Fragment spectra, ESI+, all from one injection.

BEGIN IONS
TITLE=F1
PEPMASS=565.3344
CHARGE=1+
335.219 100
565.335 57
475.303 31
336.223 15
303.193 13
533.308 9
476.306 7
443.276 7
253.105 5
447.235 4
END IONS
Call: C29H50NaO9+; most likely C29H50O9 as [M+Na]+. No structure assigned. Confidence 0.98. RT 19.5 min.
Fragment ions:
- 253.105 C11H18NaO5+
- 303.193 C17H28NaO3+
- 335.219 C18H32NaO4+
- 443.276 C25H40NaO5+ (C4H10O4 lost)
- 447.235 C23H36NaO7+ (C6H14O2 lost)
- 475.303 C26H44NaO6+ (C3H6O3 lost)
- 533.308 C28H46NaO8+ (CH4O lost)
- 565.335 C29H50NaO9+ (precursor)

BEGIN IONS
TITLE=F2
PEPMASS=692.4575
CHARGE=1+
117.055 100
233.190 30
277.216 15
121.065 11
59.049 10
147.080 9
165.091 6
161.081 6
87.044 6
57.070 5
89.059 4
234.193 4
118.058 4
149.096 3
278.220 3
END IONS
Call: C35H66NO12+; most likely C35H62O12 as [M+NH4]+. No structure assigned. Likely class: Benzene and substituted derivatives. Confidence 1.00. RT 19.5 min.
Fragment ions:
- 57.070 C4H9+
- 59.049 C3H7O+
- 87.044 C4H7O2+
- 89.059 C4H9O2+
- 117.055 C5H9O3+
- 121.065 C8H9O+
- 147.080 C10H11O+
- 161.081 C7H13O4+
- 165.091 C10H13O2+
- 233.190 C16H25O+
- 277.216 C18H29O2+
Structure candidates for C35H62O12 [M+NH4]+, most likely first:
- COC(=O)COCCOCCOCCOCCOCCOCCOCCOCCOCCOc1ccc(C(C)(C)CC(C)(C)C)cc1 (in silico) 20%
- CCCCCCCCc1ccc(OCCOCCOCCOCCOCCOCCOCCOCCOCCOCC(=O)OC)cc1 6%
- other 74%

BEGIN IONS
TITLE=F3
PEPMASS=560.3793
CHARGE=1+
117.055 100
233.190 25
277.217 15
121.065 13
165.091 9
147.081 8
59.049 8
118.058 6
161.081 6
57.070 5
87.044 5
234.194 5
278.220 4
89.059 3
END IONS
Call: C29H54NO9+; most likely C29H50O9 as [M+NH4]+. No structure assigned. Likely class: Benzene and substituted derivatives. Confidence 0.98. RT 19.6 min.
Fragment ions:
- 57.070 C4H9+
- 59.049 C3H7O+
- 87.044 C4H7O2+
- 117.055 C5H9O3+
- 121.065 C8H9O+
- 147.081 C10H11O+
- 161.081 C7H13O4+
- 165.091 C10H13O2+
- 233.190 C16H25O+
- 277.217 C18H29O2+
Structure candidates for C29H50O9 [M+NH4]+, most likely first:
- COC(=O)COCCOCCOCCOCCOCCOCCOc1ccc(C(C)(C)CC(C)(C)C)cc1 (in silico) 22%
- CCCCCCCCc1ccc(OCCOCCOCCOCCOCCOCCOCC(=O)OC)cc1 4%
- other 74%

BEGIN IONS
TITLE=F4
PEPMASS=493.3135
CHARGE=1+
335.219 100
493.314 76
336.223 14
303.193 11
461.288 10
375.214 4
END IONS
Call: C26H46NaO7+; most likely C26H46O7 as [M+Na]+. No structure assigned. Confidence 0.98. RT 19.7 min.
Fragment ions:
- 303.193 C17H28NaO3+ (C9H18O4 lost)
- 335.219 C18H32NaO4+ (C8H14O3 lost)
- 461.288 C25H42NaO6+ (CH4O lost)
- 493.314 C26H46NaO7+ (precursor)

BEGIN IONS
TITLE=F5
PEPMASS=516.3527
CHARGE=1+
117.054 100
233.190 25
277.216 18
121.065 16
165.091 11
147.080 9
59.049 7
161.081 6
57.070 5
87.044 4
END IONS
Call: C27H50NO8+; most likely C27H46O8 as [M+NH4]+. No structure assigned. Likely class: Benzene and substituted derivatives. Confidence 0.99. RT 19.7 min.
Fragment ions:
- 57.070 C4H9+
- 59.049 C3H7O+
- 87.044 C4H7O2+
- 117.054 C5H9O3+
- 121.065 C8H9O+
- 147.080 C10H11O+
- 161.081 C7H13O4+
- 165.091 C10H13O2+
- 233.190 C16H25O+
- 277.216 C18H29O2+
Structure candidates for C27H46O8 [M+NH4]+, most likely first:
- COC(=O)COCCOCCOCCOCCOCCOc1ccc(C(C)(C)CC(C)(C)C)cc1 (in silico) 23%
- other 77%

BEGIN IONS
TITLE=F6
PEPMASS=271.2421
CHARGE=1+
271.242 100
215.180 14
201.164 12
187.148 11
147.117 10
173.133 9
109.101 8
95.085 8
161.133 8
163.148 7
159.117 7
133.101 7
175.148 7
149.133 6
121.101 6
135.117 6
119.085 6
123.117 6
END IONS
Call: The ion is C20H31+. Confidence 1.00. RT 19.8 min.
Fragment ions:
- 95.085 C7H11+ (C13H20 lost)
- 109.101 C8H13+ (C12H18 lost)
- 119.085 C9H11+ (C11H20 lost)
- 121.101 C9H13+ (C11H18 lost)
- 123.117 C9H15+ (C11H16 lost)
- 133.101 C10H13+ (C10H18 lost)
- 135.117 C10H15+ (C10H16 lost)
- 147.117 C11H15+ (C9H16 lost)
- 149.133 C11H17+ (C9H14 lost)
- 159.117 C12H15+ (C8H16 lost)
- 161.133 C12H17+ (C8H14 lost)
- 163.148 C12H19+ (C8H12 lost)
- 173.133 C13H17+ (C7H14 lost)
- 175.148 C13H19+ (C7H12 lost)
- 187.148 C14H19+ (C6H12 lost)
- 201.164 C15H21+ (C5H10 lost)
- 215.180 C16H23+ (C4H8 lost)
- 271.242 C20H31+ (precursor)

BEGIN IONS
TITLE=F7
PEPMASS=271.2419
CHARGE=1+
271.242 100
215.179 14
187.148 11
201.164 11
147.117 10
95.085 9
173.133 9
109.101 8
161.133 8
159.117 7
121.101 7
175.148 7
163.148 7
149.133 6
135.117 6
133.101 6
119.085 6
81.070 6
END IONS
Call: The ion is C20H31+. Confidence 1.00. RT 19.8 min.
Fragment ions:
- 81.070 C6H9+ (C14H22 lost)
- 95.085 C7H11+ (C13H20 lost)
- 109.101 C8H13+ (C12H18 lost)
- 119.085 C9H11+ (C11H20 lost)
- 121.101 C9H13+ (C11H18 lost)
- 133.101 C10H13+ (C10H18 lost)
- 135.117 C10H15+ (C10H16 lost)
- 147.117 C11H15+ (C9H16 lost)
- 149.133 C11H17+ (C9H14 lost)
- 159.117 C12H15+ (C8H16 lost)
- 161.133 C12H17+ (C8H14 lost)
- 163.148 C12H19+ (C8H12 lost)
- 173.133 C13H17+ (C7H14 lost)
- 175.148 C13H19+ (C7H12 lost)
- 187.148 C14H19+ (C6H12 lost)
- 201.164 C15H21+ (C5H10 lost)
- 215.179 C16H23+ (C4H8 lost)
- 271.242 C20H31+ (precursor)

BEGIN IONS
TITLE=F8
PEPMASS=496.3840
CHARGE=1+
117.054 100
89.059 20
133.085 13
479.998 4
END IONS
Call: C25H54NO8+; most likely C25H50O8 as [M+NH4]+. No structure assigned. Likely class: Carboxylic acids and derivatives. Confidence 0.98. RT 20.1 min.
Fragment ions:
- 89.059 C4H9O2+
- 117.054 C5H9O3+
- 133.085 C6H13O3+
Structure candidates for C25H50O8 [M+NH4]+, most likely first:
- CCCCCCCCCCCCOCCOCCOCCOCCOCCOCC(=O)OC 55%
- other 45%

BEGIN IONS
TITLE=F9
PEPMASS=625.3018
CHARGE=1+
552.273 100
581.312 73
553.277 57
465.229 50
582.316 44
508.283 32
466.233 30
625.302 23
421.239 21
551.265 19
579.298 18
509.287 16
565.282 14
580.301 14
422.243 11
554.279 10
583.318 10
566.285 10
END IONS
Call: C36H41N4O6+; most likely C36H40N4O6 as [M+H]+. No structure assigned. Likely class: Tetrapyrroles and derivatives. Confidence 0.96. RT 20.1 min.
Fragment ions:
- 422.243 C25H32N3O3+
- 466.233 C26H32N3O5+ (C10H9NO lost)
- 508.283 C34H38NO3+ (C2H3N3O3 lost)
- 551.265 C33H35N4O4+ (C3H6O2 lost)
- 552.273 C35H38NO5+ (CH3N3O lost)
- 581.312 C35H41N4O4+ (CO2 lost)
- 625.302 C36H41N4O6+ (precursor)
Structure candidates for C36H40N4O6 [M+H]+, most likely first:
- C=Cc1c(C)c2cc3nc(c(CC(=O)OC)c4nc(cc5[nH]c(cc1[nH]2)c(C)c5CC)C(C)=C4C(=O)O)C(CCC(=O)OC)C3C 22%
- other 78%

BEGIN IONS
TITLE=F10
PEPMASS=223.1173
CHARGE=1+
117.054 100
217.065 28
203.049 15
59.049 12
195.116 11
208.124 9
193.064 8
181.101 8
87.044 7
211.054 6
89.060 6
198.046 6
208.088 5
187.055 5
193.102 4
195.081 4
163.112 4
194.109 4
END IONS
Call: C9H19O6+; most likely C9H18O6 as [M+H]+. No structure assigned. Confidence 0.96. RT 20.3 min.
Fragment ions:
- 59.049 C3H7O+ (C6H12O5 lost)
- 87.044 C4H7O2+ (C5H12O4 lost)
- 89.060 C4H9O2+ (C5H10O4 lost)
- 117.054 C5H9O3+ (C4H10O3 lost)

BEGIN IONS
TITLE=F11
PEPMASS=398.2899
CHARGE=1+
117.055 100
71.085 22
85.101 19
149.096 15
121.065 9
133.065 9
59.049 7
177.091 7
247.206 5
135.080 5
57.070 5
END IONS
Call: The ion is C22H40NO5+. Confidence 1.00. RT 20.4 min.
Fragment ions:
- 57.070 C4H9+
- 59.049 C3H7O+
- 71.085 C5H11+
- 85.101 C6H13+
- 117.055 C5H9O3+
- 121.065 C8H9O+
- 133.065 C9H9O+
- 135.080 C9H11O+
- 149.096 C10H13O+
- 177.091 C11H13O2+
- 247.206 C17H27O+ (C5H13NO4 lost)

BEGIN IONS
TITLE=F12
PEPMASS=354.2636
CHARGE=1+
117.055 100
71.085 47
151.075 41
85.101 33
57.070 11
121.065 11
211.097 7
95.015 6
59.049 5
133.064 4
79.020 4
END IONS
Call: The ion is C20H36NO4+. Confidence 1.00. RT 20.5 min.
Fragment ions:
- 57.070 C4H9+
- 59.049 C3H7O+
- 71.085 C5H11+
- 85.101 C6H13+
- 117.055 C5H9O3+
- 121.065 C8H9O+
- 133.064 C9H9O+
- 151.075 C9H11O2+
- 211.097 C11H15O4+ (C9H21N lost)

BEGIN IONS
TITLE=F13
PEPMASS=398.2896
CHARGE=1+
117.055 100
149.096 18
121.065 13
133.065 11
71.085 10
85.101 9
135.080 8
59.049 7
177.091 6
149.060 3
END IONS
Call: The ion is C22H40NO5+. Likely class: Phenol ethers. Confidence 1.00. RT 20.6 min.
Fragment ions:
- 59.049 C3H7O+
- 71.085 C5H11+
- 85.101 C6H13+
- 117.055 C5H9O3+
- 121.065 C8H9O+
- 133.065 C9H9O+
- 135.080 C9H11O+
- 149.096 C10H13O+
- 177.091 C11H13O2+

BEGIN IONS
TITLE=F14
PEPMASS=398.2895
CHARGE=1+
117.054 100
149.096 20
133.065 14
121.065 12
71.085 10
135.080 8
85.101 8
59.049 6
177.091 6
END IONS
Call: The ion is C22H40NO5+. Likely class: Phenol ethers. Confidence 1.00. RT 20.6 min.
Fragment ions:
- 59.049 C3H7O+
- 71.085 C5H11+
- 85.101 C6H13+
- 117.054 C5H9O3+
- 121.065 C8H9O+
- 133.065 C9H9O+
- 135.080 C9H11O+
- 149.096 C10H13O+
- 177.091 C11H13O2+

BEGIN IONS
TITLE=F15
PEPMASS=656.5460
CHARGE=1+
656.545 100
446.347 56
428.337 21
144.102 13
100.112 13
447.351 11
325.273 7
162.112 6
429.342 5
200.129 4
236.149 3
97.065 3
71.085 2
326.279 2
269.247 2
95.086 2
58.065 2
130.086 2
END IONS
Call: DGTS or DGTA betaine lipid; DGTS 28:0; C38H73NO7; [M+H]+. RT 20.7 min.
Fragment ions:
- 71.085 C5H11+
- 97.065 C6H9O+
- 100.112 C6H14N+
- 144.102 C7H14NO2+
- 162.112 C7H16NO3+
- 200.129 C10H18NO3+
- 236.149 C10H22NO5+
- 325.273 C20H37O3+
- 428.337 C24H46NO5+
- 446.347 C24H48NO6+
- 656.545 C38H74NO7+ (precursor)

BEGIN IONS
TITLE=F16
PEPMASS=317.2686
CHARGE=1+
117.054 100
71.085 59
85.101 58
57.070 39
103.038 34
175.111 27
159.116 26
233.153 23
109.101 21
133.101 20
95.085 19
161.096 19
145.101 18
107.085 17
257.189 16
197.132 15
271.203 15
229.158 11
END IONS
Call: C18H37O4+; most likely C18H36O4 as [M+H]+. No structure assigned. Confidence 0.93. RT 20.8 min.
Fragment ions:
- 57.070 C4H9+
- 71.085 C5H11+
- 85.101 C6H13+
- 95.085 C7H11+
- 103.038 C4H7O3+
- 107.085 C8H11+
- 109.101 C8H13+
- 117.054 C5H9O3+
- 133.101 C10H13+ (C8H24O4 lost)
- 145.101 C11H13+ (C7H24O4 lost)
- 159.116 C12H15+ (C6H22O4 lost)

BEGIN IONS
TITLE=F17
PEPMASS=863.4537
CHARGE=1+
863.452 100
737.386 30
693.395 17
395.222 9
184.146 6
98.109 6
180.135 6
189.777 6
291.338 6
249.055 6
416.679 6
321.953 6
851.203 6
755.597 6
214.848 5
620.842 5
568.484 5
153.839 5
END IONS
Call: C47H68NaO13+; most likely C47H68O13 as [M+Na]+. No structure assigned. Another ion of the same compound would help confirm this. Confidence 0.90. RT 21.1 min.
Fragment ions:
- 249.055 C16H9O3+
- 395.222 C25H31O4+
- 568.484 C38H64O3+•
- 693.395 C39H58NaO9+ (C8H10O4 lost)
- 863.452 C47H68NaO13+ (precursor)

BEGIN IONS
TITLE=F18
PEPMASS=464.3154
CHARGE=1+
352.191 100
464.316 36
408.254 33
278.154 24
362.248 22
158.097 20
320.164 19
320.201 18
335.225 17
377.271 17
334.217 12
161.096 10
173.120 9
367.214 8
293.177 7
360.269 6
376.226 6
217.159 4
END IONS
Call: The ion is C30H42NO3+. Confidence 0.92. RT 21.2 min.
Fragment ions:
- 158.097 C11H12N+
- 161.096 C11H13O+
- 217.159 C15H21O+
- 278.154 C19H20NO+ (C11H22O2 lost)
- 320.164 C21H22NO2+ (C9H20O lost)
- 320.201 C22H26NO+ (C8H16O2 lost)
- 334.217 C23H28NO+ (C7H14O2 lost)
- 335.225 C23H29NO+•
- 352.191 C22H26NO3+ (C8H16 lost)
- 360.269 C26H34N+ (C4H8O3 lost)
- 362.248 C25H32NO+ (C5H10O2 lost)
- 376.226 C25H30NO2+ (C5H12O lost)
- 377.271 C26H35NO+•
- 408.254 C26H34NO3+ (C4H8 lost)
- 464.316 C30H42NO3+ (precursor)

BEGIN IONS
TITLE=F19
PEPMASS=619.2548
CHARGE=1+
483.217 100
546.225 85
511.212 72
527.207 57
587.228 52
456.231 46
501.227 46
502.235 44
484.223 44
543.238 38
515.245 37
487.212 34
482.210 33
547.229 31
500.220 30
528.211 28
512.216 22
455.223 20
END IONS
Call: C36H35N4O6+; most likely C36H34N4O6 as [M+H]+. No structure assigned. Likely class: Tetrapyrroles and derivatives. Confidence 0.96. RT 21.3 min.
Fragment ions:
- 455.223 C31H27N4+ (C5H8O6 lost)
- 456.231 C33H30NO+ (C3H5N3O5 lost)
- 487.212 C31H27N4O2+ (C5H8O4 lost)
- 527.207 C33H27N4O3+ (C3H8O3 lost)
- 543.238 C34H31N4O3+ (C2H4O3 lost)
- 587.228 C35H31N4O5+ (CH4O lost)

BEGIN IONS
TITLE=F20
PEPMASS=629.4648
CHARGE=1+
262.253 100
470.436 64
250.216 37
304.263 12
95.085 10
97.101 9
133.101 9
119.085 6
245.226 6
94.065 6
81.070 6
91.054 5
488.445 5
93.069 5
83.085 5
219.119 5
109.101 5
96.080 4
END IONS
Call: C34H66N2O6P+; most likely C34H65N2O6P as [M+H]+. No structure assigned. Likely class: Organic phosphoric acids and derivatives. Confidence 0.98. RT 21.4 min.
Fragment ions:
- 81.070 C6H9+
- 83.085 C6H11+
- 91.054 C7H7+
- 93.069 C7H9+
- 94.065 C6H8N+
- 95.085 C7H11+
- 96.080 C6H10N+
- 97.101 C7H13+
- 109.101 C8H13+
- 119.085 C9H11+
- 133.101 C10H13+
- 245.226 C18H29+
- 250.216 C16H28NO+
- 262.253 C18H32N+
- 304.263 C20H34NO+
- 470.436 C32H56NO+ (C2H10NO5P lost)
- 488.445 C32H58NO2+ (C2H8NO4P lost)

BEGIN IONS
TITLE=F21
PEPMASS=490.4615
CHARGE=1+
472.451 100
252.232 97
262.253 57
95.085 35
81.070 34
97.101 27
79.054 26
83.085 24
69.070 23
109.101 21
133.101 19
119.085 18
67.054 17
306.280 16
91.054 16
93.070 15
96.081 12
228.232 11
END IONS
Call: The ion is C32H60NO2+. Confidence 0.99. RT 21.5 min.
Fragment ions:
- 67.054 C5H7+
- 69.070 C5H9+
- 79.054 C6H7+
- 81.070 C6H9+
- 83.085 C6H11+
- 91.054 C7H7+
- 93.070 C7H9+
- 95.085 C7H11+
- 96.081 C6H10N+
- 97.101 C7H13+
- 109.101 C8H13+
- 119.085 C9H11+
- 133.101 C10H13+
- 228.232 C14H30NO+
- 252.232 C16H30NO+
- 262.253 C18H32N+
- 306.280 C20H36NO+ (C12H24O lost)
- 472.451 C32H58NO+ (H2O lost)

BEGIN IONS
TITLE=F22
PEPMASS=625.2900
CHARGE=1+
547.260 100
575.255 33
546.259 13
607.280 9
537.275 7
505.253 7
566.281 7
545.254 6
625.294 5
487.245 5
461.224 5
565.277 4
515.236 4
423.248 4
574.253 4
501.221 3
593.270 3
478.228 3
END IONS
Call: Formula C29H38FN10O3P ([M+H]+), rings plus double bonds: 16. No structure assigned. RT 21.6 min.
Fragment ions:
- 505.253 C21H34N10O3P+ (C8H5F lost)
- 625.294 C29H39FN10O3P+ (precursor)

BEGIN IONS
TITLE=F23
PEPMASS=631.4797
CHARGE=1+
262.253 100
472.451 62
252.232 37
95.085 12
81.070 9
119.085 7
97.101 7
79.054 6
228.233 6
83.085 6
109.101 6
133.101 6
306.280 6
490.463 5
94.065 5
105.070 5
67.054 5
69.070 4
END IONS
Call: Lipid PE-Cer 32:2;O2 (C34H67N2O6P, [M+H]+); chains and positions are not fixed. Confidence 0.97. RT 21.6 min.
Fragment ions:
- 67.054 C5H7+
- 69.070 C5H9+
- 79.054 C6H7+
- 81.070 C6H9+
- 83.085 C6H11+
- 94.065 C6H8N+
- 95.085 C7H11+
- 97.101 C7H13+
- 105.070 C8H9+
- 109.101 C8H13+
- 119.085 C9H11+
- 133.101 C10H13+
- 228.233 C14H30NO+
- 252.232 C16H30NO+
- 262.253 C18H32N+
- 472.451 C32H58NO+ (C2H10NO5P lost)

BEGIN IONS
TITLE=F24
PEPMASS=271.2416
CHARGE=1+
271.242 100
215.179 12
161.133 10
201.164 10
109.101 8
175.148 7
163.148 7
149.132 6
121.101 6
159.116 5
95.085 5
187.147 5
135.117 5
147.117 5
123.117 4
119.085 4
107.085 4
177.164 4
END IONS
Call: The ion is C20H31+. Confidence 1.00. RT 21.9 min.
Fragment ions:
- 95.085 C7H11+ (C13H20 lost)
- 107.085 C8H11+ (C12H20 lost)
- 109.101 C8H13+ (C12H18 lost)
- 119.085 C9H11+ (C11H20 lost)
- 121.101 C9H13+ (C11H18 lost)
- 123.117 C9H15+ (C11H16 lost)
- 135.117 C10H15+ (C10H16 lost)
- 147.117 C11H15+ (C9H16 lost)
- 149.132 C11H17+ (C9H14 lost)
- 159.116 C12H15+ (C8H16 lost)
- 161.133 C12H17+ (C8H14 lost)
- 163.148 C12H19+ (C8H12 lost)
- 175.148 C13H19+ (C7H12 lost)
- 177.164 C13H21+ (C7H10 lost)
- 187.147 C14H19+ (C6H12 lost)
- 201.164 C15H21+ (C5H10 lost)
- 215.179 C16H23+ (C4H8 lost)
- 271.242 C20H31+ (precursor)

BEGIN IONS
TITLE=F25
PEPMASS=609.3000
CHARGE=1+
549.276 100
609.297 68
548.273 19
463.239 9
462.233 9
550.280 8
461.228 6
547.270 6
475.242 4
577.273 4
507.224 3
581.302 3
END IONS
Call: Unassigned. RT 21.9 min.

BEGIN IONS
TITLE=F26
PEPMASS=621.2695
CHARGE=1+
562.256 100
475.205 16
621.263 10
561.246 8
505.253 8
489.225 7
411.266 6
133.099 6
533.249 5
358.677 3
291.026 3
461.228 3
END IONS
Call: Not annotated. RT 21.9 min.

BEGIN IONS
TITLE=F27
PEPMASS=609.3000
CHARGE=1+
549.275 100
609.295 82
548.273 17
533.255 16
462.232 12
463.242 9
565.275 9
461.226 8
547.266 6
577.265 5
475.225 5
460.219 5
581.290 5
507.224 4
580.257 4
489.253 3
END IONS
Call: Not annotated. RT 21.9 min.

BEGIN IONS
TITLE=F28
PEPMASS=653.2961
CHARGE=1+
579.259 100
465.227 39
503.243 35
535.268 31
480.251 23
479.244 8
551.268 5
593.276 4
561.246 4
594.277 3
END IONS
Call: C37H41N4O7+; most likely C37H40N4O7 as [M+H]+. No structure assigned. Likely class: Tetrapyrroles and derivatives. Confidence 0.96. RT 22.1 min.
Fragment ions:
- 479.244 C30H31N4O2+ (C7H10O5 lost)
- 579.259 C34H35N4O5+ (C3H6O2 lost)
- 593.276 C35H37N4O5+ (C2H4O2 lost)
Structure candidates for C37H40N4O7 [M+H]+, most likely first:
- C=Cc1c(C)c2cc3nc(c4c5nc(cc6[nH]c(cc1[nH]2)c(C)c6CC)C(C)=C5C(=O)OC4(OC)C(=O)OC)C(CCC(=O)OC)C3C 30%
- C=Cc1c2[nH]c(c1C)C=C1N=C(C(=C(O)C(=O)OC)C3=NC(=CC4=NC(=C2)C(C)=C4CC)C(C)=C3C(=O)OC)C(CCC(=O)OC)C1C 24%
- CCC1=C(C=O)c2cc3[nH]c(cc4nc(c5c6[nH]c(cc1n2)c(C)c6C(=O)C5(OC)C(=O)OC)C(CCC(=O)OC)C4C)c(C)c3CC (in silico) 3%
- other 43%

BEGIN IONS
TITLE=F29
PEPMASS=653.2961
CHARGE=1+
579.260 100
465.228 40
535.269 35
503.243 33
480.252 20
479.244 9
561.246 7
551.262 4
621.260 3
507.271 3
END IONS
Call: C37H41N4O7+; most likely C37H40N4O7 as [M+H]+. No structure assigned. Likely class: Tetrapyrroles and derivatives. Confidence 0.95. RT 22.1 min.
Fragment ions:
- 479.244 C30H31N4O2+ (C7H10O5 lost)
- 480.252 C32H34NO3+ (C5H7N3O4 lost)
- 579.260 C34H35N4O5+ (C3H6O2 lost)
Structure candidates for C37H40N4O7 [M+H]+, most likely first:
- C=Cc1c(C)c2cc3nc(c4c5nc(cc6[nH]c(cc1[nH]2)c(C)c6CC)C(C)=C5C(=O)OC4(OC)C(=O)OC)C(CCC(=O)OC)C3C 30%
- C=Cc1c2[nH]c(c1C)C=C1N=C(C(=C(O)C(=O)OC)C3=NC(=CC4=NC(=C2)C(C)=C4CC)C(C)=C3C(=O)OC)C(CCC(=O)OC)C1C 24%
- CCC1=C(C=O)c2cc3[nH]c(cc4nc(c5c6[nH]c(cc1n2)c(C)c6C(=O)C5(OC)C(=O)OC)C(CCC(=O)OC)C4C)c(C)c3CC (in silico) 3%
- other 43%

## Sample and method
Source given for the study: environmental samples
Mass spectrometer: Q Exactive
Preparation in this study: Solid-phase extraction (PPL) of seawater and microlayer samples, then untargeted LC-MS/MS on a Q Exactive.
Material: dissolved organic matter
Setting: seaspray mesocosm
Extract: solid-phase extraction (PPL)
Title: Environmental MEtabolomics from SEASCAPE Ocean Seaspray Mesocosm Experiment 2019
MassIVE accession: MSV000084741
